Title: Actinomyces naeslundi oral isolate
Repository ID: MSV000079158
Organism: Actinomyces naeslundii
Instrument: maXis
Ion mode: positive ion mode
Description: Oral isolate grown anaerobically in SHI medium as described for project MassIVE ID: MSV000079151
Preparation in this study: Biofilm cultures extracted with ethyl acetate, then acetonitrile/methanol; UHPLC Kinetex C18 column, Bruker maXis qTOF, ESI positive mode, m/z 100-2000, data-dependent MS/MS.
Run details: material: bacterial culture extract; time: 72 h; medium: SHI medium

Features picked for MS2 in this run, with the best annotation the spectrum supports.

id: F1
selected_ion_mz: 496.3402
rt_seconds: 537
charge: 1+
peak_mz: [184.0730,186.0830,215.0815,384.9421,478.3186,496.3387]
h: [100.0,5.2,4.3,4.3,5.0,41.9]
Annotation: Composition C24H51NO7P+; not identified further. Estimated probability 0.98.
Peak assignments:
  m/z 184.0730 C5H15NO4P+
  m/z 215.0815 C10H16O3P+
  m/z 496.3387 precursor

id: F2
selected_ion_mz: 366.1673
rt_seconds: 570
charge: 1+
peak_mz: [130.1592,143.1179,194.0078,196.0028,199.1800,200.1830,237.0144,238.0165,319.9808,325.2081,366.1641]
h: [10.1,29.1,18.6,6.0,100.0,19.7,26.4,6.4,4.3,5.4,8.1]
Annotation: C18H28N3OS2+; most likely C18H27N3OS2 as [M+H]+. No structure assigned. Estimated probability 0.93.
Peak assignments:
  m/z 130.1592 C8H20N+
  m/z 143.1179 C7H15N2O+
  m/z 194.0078 C9H8NS2+
  m/z 199.1800 C11H23N2O+
  m/z 237.0144 C10H9N2OS2+
  m/z 366.1641 precursor

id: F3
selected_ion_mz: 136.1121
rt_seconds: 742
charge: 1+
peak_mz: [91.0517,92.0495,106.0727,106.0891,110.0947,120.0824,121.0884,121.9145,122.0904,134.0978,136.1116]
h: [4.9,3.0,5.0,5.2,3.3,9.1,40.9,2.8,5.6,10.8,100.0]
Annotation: Composition C9H14N+; not identified further. Estimated probability 1.00.
Peak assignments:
  m/z 92.0495 C6H6N+ (loss of C3H8)
  m/z 121.0884 C8H11N+•
  m/z 136.1116 precursor

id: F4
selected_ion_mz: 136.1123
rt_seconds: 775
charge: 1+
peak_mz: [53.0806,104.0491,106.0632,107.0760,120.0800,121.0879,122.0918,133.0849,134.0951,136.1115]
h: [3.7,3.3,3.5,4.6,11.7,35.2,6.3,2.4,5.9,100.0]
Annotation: Composition C9H14N+; not identified further. Estimated probability 1.00.
Peak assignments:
  m/z 120.0800 C8H10N+ (loss of CH4)
  m/z 121.0879 C8H11N+•
  m/z 136.1115 precursor

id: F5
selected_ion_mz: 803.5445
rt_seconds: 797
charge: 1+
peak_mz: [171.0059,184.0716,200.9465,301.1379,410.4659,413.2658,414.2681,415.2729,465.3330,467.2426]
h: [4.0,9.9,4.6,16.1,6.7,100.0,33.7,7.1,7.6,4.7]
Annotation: Composition C48H76NaO8+; not identified further. Estimated probability 0.96.
Peak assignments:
  m/z 467.2426 C28H35O6+

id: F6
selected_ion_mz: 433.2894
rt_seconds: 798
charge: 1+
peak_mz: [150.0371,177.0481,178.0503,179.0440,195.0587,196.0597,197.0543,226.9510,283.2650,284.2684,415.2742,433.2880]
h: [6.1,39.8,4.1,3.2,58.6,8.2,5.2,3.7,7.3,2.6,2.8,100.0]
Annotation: C25H41N2O2S+; most likely C25H40N2O2S as [M+H]+. No structure assigned. Estimated probability 0.97.
Peak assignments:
  m/z 150.0371 C8H8NS+
  m/z 177.0481 C9H9N2S+
  m/z 195.0587 C9H11N2OS+
  m/z 415.2742 C25H39N2OS+ (loss of H2O)
  m/z 433.2880 precursor
Chance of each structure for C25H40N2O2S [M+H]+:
  CCCCCCCCCCCCCCCC(=O)OCCNc1nc2ccccc2s1 (in silico), p=0.12
  something else, p=0.88

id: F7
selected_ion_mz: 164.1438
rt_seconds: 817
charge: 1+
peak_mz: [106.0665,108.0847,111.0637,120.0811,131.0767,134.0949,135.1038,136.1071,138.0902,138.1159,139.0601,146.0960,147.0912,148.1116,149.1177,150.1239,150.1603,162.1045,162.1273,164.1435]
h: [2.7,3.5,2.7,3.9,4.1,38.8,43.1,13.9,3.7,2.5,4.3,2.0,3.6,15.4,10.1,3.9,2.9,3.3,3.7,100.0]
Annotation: C11H18N+; most likely C11H17N as [M+H]+. No structure assigned. Estimated probability 0.97.
Peak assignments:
  m/z 120.0811 C8H10N+ (loss of C3H8)
  m/z 134.0949 C9H12N+ (loss of C2H6)
  m/z 135.1038 C9H13N+•
  m/z 148.1116 C10H14N+ (loss of CH4)
  m/z 164.1435 precursor
